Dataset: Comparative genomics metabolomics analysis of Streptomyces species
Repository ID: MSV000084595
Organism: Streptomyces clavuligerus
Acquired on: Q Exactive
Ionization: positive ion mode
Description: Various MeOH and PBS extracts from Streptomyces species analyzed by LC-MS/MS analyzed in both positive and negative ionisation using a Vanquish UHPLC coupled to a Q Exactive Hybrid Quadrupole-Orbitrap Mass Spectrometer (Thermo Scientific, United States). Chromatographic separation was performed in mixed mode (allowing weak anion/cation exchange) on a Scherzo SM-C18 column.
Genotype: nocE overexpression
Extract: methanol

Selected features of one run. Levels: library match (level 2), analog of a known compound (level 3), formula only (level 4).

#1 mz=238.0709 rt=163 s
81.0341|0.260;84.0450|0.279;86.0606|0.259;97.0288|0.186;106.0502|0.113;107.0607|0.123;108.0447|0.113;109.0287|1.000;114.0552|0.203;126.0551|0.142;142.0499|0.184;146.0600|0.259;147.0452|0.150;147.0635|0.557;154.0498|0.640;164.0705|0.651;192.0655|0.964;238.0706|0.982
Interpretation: Ion C11H12NO5+, likely [M+H]+ of C11H11NO5; structure open. Class: Carboxylic acids and derivatives. Estimated probability 0.78.
Annotated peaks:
238.0706 C11H12NO5+ precursor
192.0655 C10H10NO3+ (CH2O2 lost)
164.0705 C9H10NO2+ (C2H2O3 lost)
154.0498 C7H8NO3+ (C4H4O2 lost)
147.0452 C9H7O2+ (C2H5NO3 lost)
146.0600 C9H8NO+ (C2H4O4 lost)
142.0499 C6H8NO3+ (C5H4O2 lost)
126.0551 C6H8NO2+
114.0552 C5H8NO2+
109.0287 C6H5O2+
108.0447 C6H6NO+
106.0502 C3H8NO3+
97.0288 C5H5O2+
86.0606 C4H8NO+
84.0450 C4H6NO+
81.0341 C5H5O+
Ranked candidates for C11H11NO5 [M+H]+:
0.37 O=C(CN1C(=O)CCC1C(=O)O)c1ccco1
0.63 not listed

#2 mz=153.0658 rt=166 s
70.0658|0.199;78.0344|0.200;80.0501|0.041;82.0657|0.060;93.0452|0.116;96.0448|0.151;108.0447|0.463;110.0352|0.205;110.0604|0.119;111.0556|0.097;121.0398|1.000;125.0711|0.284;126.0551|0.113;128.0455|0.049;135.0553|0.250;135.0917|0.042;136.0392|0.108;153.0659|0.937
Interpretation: Ion C7H9N2O2+, likely [M+H]+ of C7H8N2O2; structure open. Estimated probability 0.83.
Annotated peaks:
153.0659 C7H9N2O2+ precursor
136.0392 C7H6NO2+ (NH3 lost)
135.0553 C7H7N2O+ (H2O lost)
126.0551 C6H8NO2+ (HCN lost)
125.0711 C6H9N2O+ (CO lost)
121.0398 C6H5N2O+ (CH4O lost)
111.0556 C5H7N2O+ (C2H2O lost)
110.0604 C6H8NO+ (HNCO lost)
108.0447 C6H6NO+ (CH3NO lost)
96.0448 C5H6NO+ (C2H3NO lost)
93.0452 C5H5N2+ (C2H4O2 lost)
82.0657 C5H8N+ (C2HNO2 lost)
80.0501 C5H6N+ (C2H3NO2 lost)
78.0344 C5H4N+ (C2H5NO2 lost)
70.0658 C4H8N+ (C3HNO2 lost)

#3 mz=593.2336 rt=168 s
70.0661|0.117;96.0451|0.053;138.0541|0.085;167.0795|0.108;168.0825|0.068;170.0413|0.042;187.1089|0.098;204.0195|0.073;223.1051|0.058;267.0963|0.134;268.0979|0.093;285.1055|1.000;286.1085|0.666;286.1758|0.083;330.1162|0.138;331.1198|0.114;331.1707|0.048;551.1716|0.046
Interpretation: No annotation.

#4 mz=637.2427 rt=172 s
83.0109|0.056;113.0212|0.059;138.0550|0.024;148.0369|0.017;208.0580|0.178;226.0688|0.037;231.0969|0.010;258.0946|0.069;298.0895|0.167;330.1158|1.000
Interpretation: Ion formula C24H42N2NaO16+; adduct and structure open. Class: Organooxygen compounds. Estimated probability 0.96.
Annotated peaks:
330.1158 C12H21NNaO8+
298.0895 C11H17NNaO7+
258.0946 C9H17NNaO6+
208.0580 C8H11NNaO4+
113.0212 C3H6NaO3+
83.0109 C2H4NaO2+

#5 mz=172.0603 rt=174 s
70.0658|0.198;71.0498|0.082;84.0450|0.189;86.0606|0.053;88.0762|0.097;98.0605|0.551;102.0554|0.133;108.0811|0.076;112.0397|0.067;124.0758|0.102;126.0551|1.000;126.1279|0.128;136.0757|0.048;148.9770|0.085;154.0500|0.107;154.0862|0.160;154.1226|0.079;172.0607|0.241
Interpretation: Ion formula C7H10NO4+; adduct and structure open. Estimated probability 1.00.
Annotated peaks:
172.0607 C7H10NO4+ precursor
154.0500 C7H8NO3+ (H2O lost)
126.0551 C6H8NO2+ (CH2O2 lost)
112.0397 C5H6NO2+ (C2H4O2 lost)
102.0554 C4H8NO2+ (C3H2O2 lost)
98.0605 C5H8NO+ (C2H2O3 lost)
88.0762 C4H10NO+ (C3O3 lost)
86.0606 C4H8NO+ (C3H2O3 lost)
84.0450 C4H6NO+ (C3H4O3 lost)
71.0498 C4H7O+
70.0658 C4H8N+
Ranked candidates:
0.07 N-acetyl-dl-glutamic acid, CC(=O)NC(CCC(=O)O)C(=O)O as [M+H-H2O]+
0.06 CC(=O)C(=O)NC(C(=O)O)C(C)O as [M+H-H2O]+ (in silico)
0.06 2-(ethynylamino)pentanedioic acid, C#CNC(CCC(=O)O)C(=O)O as [M+H]+
0.04 1-oxaldehydoylpyrrolidine-2-carboxylic acid, O=CC(=O)N1CCCC1C(=O)O as [M+H]+
0.77 not listed

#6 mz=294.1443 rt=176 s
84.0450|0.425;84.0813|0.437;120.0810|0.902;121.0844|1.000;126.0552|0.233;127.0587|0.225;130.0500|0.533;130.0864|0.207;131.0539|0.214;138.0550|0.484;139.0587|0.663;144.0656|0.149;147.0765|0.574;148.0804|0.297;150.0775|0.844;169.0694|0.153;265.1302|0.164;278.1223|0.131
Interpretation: Ion formula C14H20N3O4+; adduct and structure open. Class: Carboxylic acids and derivatives. Estimated probability 0.98.
Annotated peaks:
147.0765 C5H11N2O3+
144.0656 C6H10NO3+
138.0550 C7H8NO2+
130.0864 C6H12NO2+
130.0500 C5H8NO3+
126.0552 C6H8NO2+
120.0810 C8H10N+
84.0813 C5H10N+
84.0450 C4H6NO+

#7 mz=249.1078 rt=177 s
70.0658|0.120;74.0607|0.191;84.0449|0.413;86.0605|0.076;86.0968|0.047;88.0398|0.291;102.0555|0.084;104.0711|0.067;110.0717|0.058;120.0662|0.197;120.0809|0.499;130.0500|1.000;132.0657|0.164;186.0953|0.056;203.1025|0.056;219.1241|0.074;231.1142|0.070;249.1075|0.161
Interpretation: Ion C9H17N2O6+, likely [M+H]+ of C9H16N2O6; structure open. Estimated probability 0.99.
Annotated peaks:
249.1075 C9H17N2O6+ precursor
203.1025 C8H15N2O4+ (CH2O2 lost)
132.0657 C5H10NO3+
130.0500 C5H8NO3+
120.0809 C8H10N+
120.0662 C4H10NO3+
104.0711 C4H10NO2+
102.0555 C4H8NO2+
88.0398 C3H6NO2+
86.0968 C5H12N+
86.0605 C4H8NO+
84.0449 C4H6NO+
74.0607 C3H8NO+
70.0658 C4H8N+

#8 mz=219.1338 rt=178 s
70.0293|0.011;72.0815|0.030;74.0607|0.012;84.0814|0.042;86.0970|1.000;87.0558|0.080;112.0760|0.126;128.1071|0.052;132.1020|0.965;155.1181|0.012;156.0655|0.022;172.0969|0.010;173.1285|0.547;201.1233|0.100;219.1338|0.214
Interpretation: Ion C9H19N2O4+, likely [M+H]+ of C9H18N2O4; structure open. Estimated probability 0.96.
Annotated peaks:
219.1338 C9H19N2O4+ precursor
201.1233 C9H17N2O3+ (H2O lost)
173.1285 C8H17N2O2+ (CH2O2 lost)
132.1020 C6H14NO2+ (C3H5NO2 lost)
128.1071 C7H14NO+ (C2H5NO3 lost)
112.0760 C6H10NO+
87.0558 C3H7N2O+
86.0970 C5H12N+
84.0814 C5H10N+
Ranked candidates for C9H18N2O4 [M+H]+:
0.30 Serylleucine, CC(C)CC(NC(=O)C(N)CO)C(=O)O
0.06 Ser-Ile, CCC(C)C(NC(=O)C(N)CO)C(=O)O
0.64 not listed

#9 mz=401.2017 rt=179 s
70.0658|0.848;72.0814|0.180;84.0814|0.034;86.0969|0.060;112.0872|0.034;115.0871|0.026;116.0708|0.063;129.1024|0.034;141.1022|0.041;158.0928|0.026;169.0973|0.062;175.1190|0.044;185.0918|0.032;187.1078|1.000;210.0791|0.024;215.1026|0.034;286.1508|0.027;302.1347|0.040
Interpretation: Ion C17H29N4O7+, likely [M+H]+ of C17H28N4O7; structure open. Class: Polypeptides. Estimated probability 0.94.
Annotated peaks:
302.1347 C12H20N3O6+ (C5H9NO lost)
187.1078 C8H15N2O3+
175.1190 C6H15N4O2+
169.0973 C8H13N2O2+
141.1022 C7H13N2O+
116.0708 C5H10NO2+
86.0969 C5H12N+
72.0814 C4H10N+
70.0658 C4H8N+
Ranked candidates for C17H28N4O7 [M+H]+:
0.16 CC(NC(=O)C1CCCN1C(=O)C(CC(=O)O)NC(=O)C(N)C(C)C)C(=O)O (in silico)
0.84 not listed

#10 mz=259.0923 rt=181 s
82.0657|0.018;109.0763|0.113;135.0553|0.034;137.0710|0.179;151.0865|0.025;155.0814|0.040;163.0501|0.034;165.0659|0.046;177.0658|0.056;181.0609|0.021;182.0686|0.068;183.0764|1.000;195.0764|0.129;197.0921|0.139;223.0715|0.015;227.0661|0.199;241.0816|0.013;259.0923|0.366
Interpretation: Ion C10H15N2O6+, likely [M+H]+ of C10H14N2O6; structure open. Estimated probability 0.93.
Annotated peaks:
259.0923 C10H15N2O6+ precursor
227.0661 C9H11N2O5+ (CH4O lost)
197.0921 C9H13N2O3+ (CH2O3 lost)
195.0764 C9H11N2O3+ (CH2O2 + H2O lost)
183.0764 C8H11N2O3+ (C2H4O3 lost)
177.0658 C9H9N2O2+ (CH6O4 lost)
165.0659 C8H9N2O2+ (C2H6O4 lost)
137.0710 C7H9N2O+
109.0763 C6H9N2+

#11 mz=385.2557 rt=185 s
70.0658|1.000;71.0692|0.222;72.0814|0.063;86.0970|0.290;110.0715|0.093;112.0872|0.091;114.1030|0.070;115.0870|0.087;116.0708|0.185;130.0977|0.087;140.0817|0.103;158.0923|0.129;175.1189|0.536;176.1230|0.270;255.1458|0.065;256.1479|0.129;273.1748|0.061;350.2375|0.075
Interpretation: Level 3: C17H32N6O4 | [M+H]+ | CCC(C)C(N)C(=O)N1CCCC1C(=O)NC(CCCN=C(N)N)C(=O)O or isomer.
Annotated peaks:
255.1458 C11H19N4O3+
175.1189 C6H15N4O2+
158.0923 C6H12N3O2+
140.0817 C6H10N3O+
130.0977 C5H12N3O+
116.0708 C5H10NO2+
115.0870 C5H11N2O+
114.1030 C5H12N3+
112.0872 C5H10N3+
110.0715 C5H8N3+
86.0970 C5H12N+
72.0814 C4H10N+
70.0658 C4H8N+

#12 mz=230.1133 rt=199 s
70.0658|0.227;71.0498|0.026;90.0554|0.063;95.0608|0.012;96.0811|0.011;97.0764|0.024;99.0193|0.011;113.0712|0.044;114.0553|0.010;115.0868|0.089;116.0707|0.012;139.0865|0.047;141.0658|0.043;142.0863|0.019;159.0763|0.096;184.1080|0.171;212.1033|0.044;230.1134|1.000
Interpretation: Ion formula C9H16N3O4+; adduct and structure open. Estimated probability 0.99.
Annotated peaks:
230.1134 C9H16N3O4+ precursor
212.1033 C9H14N3O3+ (H2O lost)
184.1080 C8H14N3O2+ (CH2O2 lost)
159.0763 C6H11N2O3+ (C3H5NO lost)
142.0863 C7H12NO2+ (C2H4N2O2 lost)
141.0658 C6H9N2O2+ (C3H7NO2 lost)
139.0865 C7H11N2O+ (C2H5NO3 lost)
116.0707 C5H10NO2+
115.0868 C5H11N2O+
114.0553 C5H8NO2+
113.0712 C5H9N2O+
99.0193 C3H3N2O2+
97.0764 C5H9N2+
96.0811 C6H10N+
95.0608 C5H7N2+
90.0554 C3H8NO2+
71.0498 C4H7O+
70.0658 C4H8N+

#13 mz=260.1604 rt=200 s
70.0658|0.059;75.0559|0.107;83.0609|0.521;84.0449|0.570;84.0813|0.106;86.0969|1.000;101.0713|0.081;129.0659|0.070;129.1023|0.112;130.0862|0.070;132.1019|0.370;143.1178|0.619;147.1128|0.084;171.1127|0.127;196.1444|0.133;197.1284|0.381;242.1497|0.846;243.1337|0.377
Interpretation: Ion C11H22N3O4+, likely [M+H]+ of C11H21N3O4; structure open. Estimated probability 0.98.
Annotated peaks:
243.1337 C11H19N2O4+ (NH3 lost)
242.1497 C11H20N3O3+ (H2O lost)
197.1284 C10H17N2O2+ (CH5NO2 lost)
196.1444 C10H18N3O+ (CH2O2 + H2O lost)
171.1127 C8H15N2O2+ (C3H7NO2 lost)
147.1128 C6H15N2O2+
143.1178 C7H15N2O+
132.1019 C6H14NO2+
130.0862 C6H12NO2+
129.1023 C6H13N2O+
129.0659 C5H9N2O2+
101.0713 C4H9N2O+
86.0969 C5H12N+
84.0813 C5H10N+
84.0449 C4H6NO+
83.0609 C4H7N2+
75.0559 C2H7N2O+
70.0658 C4H8N+
Ranked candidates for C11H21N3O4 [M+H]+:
0.13 Gln-Ile, CCC(C)C(NC(=O)C(N)CCC(N)=O)C(=O)O
0.04 Gln-Leu, CC(C)CC(NC(=O)C(N)CCC(N)=O)C(=O)O
0.83 not listed

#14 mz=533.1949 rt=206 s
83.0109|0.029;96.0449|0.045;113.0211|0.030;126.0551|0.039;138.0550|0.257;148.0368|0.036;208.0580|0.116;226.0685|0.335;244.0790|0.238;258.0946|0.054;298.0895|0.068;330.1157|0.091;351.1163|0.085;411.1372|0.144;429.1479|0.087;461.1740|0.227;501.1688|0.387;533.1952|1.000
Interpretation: Ion C20H34N2NaO13+, likely [M+Na]+ of C20H34N2O13; structure open. Estimated probability 0.99.
Annotated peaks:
533.1952 C20H34N2NaO13+ precursor
501.1688 C19H30N2NaO12+ (CH4O lost)
461.1740 C17H30N2NaO11+ (C3H4O2 lost)
429.1479 C16H26N2NaO10+
411.1372 C16H24N2NaO9+
351.1163 C14H20N2NaO7+
330.1157 C12H21NNaO8+
298.0895 C11H17NNaO7+
258.0946 C9H17NNaO6+
244.0790 C8H15NNaO6+
226.0685 C8H13NNaO5+
208.0580 C8H11NNaO4+
148.0368 C6H7NNaO2+
138.0550 C7H8NO2+
126.0551 C6H8NO2+
113.0211 C3H6NaO3+
96.0449 C5H6NO+
83.0109 C2H4NaO2+
Ranked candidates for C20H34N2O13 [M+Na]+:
0.18 COC1OC(CO)C(OC2OC(CO)C(O)C(O)C2NC(C)=O)C(OC(C)C(=O)O)C1NC(C)=O (in silico)
0.82 not listed

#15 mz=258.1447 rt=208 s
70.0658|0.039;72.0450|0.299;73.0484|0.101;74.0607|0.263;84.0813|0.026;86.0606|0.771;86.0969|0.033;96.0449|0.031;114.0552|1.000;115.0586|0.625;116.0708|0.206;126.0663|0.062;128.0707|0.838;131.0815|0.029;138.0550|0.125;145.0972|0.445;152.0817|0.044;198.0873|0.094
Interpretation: Ion C11H20N3O4+, likely [M+H]+ of C11H19N3O4; structure open. Estimated probability 0.84.
Annotated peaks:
198.0873 C8H12N3O3+ (C3H8O lost)
152.0817 C7H10N3O+
145.0972 C6H13N2O2+
138.0550 C7H8NO2+
128.0707 C6H10NO2+
126.0663 C5H8N3O+
116.0708 C5H10NO2+
114.0552 C5H8NO2+
86.0606 C4H8NO+
74.0607 C3H8NO+
72.0450 C3H6NO+

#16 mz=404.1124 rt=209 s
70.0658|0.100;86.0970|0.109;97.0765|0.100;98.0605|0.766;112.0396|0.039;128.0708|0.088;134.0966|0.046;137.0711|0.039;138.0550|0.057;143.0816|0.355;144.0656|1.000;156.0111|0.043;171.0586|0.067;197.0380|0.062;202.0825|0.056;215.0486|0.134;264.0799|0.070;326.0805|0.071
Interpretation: Ion C15H22N3O8S+, likely [M+H]+ of C15H21N3O8S; structure open. Estimated probability 0.99.
Annotated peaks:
326.0805 C13H16N3O5S+ (C2H6O3 lost)
264.0799 C12H14N3O2S+
215.0486 C8H11N2O3S+
202.0825 C7H12N3O4+
197.0380 C8H9N2O2S+
171.0586 C7H11N2OS+
156.0111 C6H6NO2S+
144.0656 C6H10NO3+
143.0816 C6H11N2O2+
138.0550 C7H8NO2+
134.0966 C9H12N+
128.0708 C6H10NO2+
98.0605 C5H8NO+
97.0765 C5H9N2+
86.0970 C5H12N+
70.0658 C4H8N+
Ranked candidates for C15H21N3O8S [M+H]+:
0.44 COC1(NC(=O)CCCC(N)C(=O)O)C(=O)N2C(C(=O)O)=C(CO)CSC21
0.56 not listed

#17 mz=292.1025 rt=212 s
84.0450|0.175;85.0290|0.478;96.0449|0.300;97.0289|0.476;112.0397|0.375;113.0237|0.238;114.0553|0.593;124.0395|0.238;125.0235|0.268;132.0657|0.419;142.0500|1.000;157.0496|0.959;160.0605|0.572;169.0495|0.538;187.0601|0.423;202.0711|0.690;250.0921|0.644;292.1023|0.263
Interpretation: Ion formula C11H18NO8+; adduct and structure open. Estimated probability 1.00.
Annotated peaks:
292.1023 C11H18NO8+ precursor
250.0921 C9H16NO7+ (C2H2O lost)
202.0711 C8H12NO5+ (C3H6O3 lost)
187.0601 C8H11O5+
169.0495 C8H9O4+
160.0605 C6H10NO4+
157.0496 C7H9O4+
142.0500 C6H8NO3+
132.0657 C5H10NO3+
125.0235 C6H5O3+
124.0395 C6H6NO2+
114.0553 C5H8NO2+
113.0237 C5H5O3+
112.0397 C5H6NO2+
97.0289 C5H5O2+
96.0449 C5H6NO+
85.0290 C4H5O2+
84.0450 C4H6NO+

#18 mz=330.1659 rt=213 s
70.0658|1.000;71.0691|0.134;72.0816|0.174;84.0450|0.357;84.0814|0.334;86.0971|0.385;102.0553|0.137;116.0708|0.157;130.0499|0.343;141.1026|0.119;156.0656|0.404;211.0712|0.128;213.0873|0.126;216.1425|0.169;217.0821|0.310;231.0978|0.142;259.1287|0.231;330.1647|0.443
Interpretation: Ion C14H24N3O6+, likely [M+H]+ of C14H23N3O6; structure open. Estimated probability 0.92.
Annotated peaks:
330.1647 C14H24N3O6+ precursor
259.1287 C11H19N2O5+ (C3H5NO lost)
231.0978 C9H15N2O5+ (C5H9NO lost)
217.0821 C8H13N2O5+
213.0873 C9H13N2O4+
211.0712 C9H11N2O4+
156.0656 C7H10NO3+
141.1026 C7H13N2O+
130.0499 C5H8NO3+
116.0708 C5H10NO2+
102.0553 C4H8NO2+
86.0971 C5H12N+
84.0814 C5H10N+
84.0450 C4H6NO+
72.0816 C4H10N+
70.0658 C4H8N+

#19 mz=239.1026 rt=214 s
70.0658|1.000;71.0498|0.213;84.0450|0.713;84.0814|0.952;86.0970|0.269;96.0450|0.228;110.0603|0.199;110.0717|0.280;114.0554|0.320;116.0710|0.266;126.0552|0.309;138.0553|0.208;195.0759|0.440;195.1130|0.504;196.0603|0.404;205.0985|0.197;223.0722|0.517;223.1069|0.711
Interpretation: Ion formula C11H15N2O4+; adduct and structure open. Estimated probability 0.99.
Annotated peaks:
223.0722 C10H11N2O4+ (CH4 lost)
196.0603 C9H10NO4+ (C2H5N lost)
195.1130 C10H15N2O2+ (CO2 lost)
195.0759 C9H11N2O3+ (C2H4O lost)
138.0553 C7H8NO2+
126.0552 C6H8NO2+
116.0710 C5H10NO2+
114.0554 C5H8NO2+
110.0603 C6H8NO+
96.0450 C5H6NO+
86.0970 C5H12N+
84.0814 C5H10N+
84.0450 C4H6NO+
71.0498 C4H7O+
70.0658 C4H8N+

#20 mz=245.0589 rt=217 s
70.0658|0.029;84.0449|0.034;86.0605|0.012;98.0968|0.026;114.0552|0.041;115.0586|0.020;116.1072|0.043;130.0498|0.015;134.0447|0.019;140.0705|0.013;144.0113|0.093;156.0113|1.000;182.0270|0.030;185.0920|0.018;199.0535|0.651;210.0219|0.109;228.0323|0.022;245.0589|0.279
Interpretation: Ion C9H13N2O4S+, likely [M+H]+ of C9H12N2O4S; structure open. Estimated probability 0.97.
Annotated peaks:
245.0589 C9H13N2O4S+ precursor
210.0219 C9H8NO3S+ (H2O + NH3 lost)
199.0535 C8H11N2O2S+ (CH2O2 lost)
156.0113 C6H6NO2S+ (C3H7NO2 lost)
144.0113 C5H6NO2S+
114.0552 C5H8NO2+
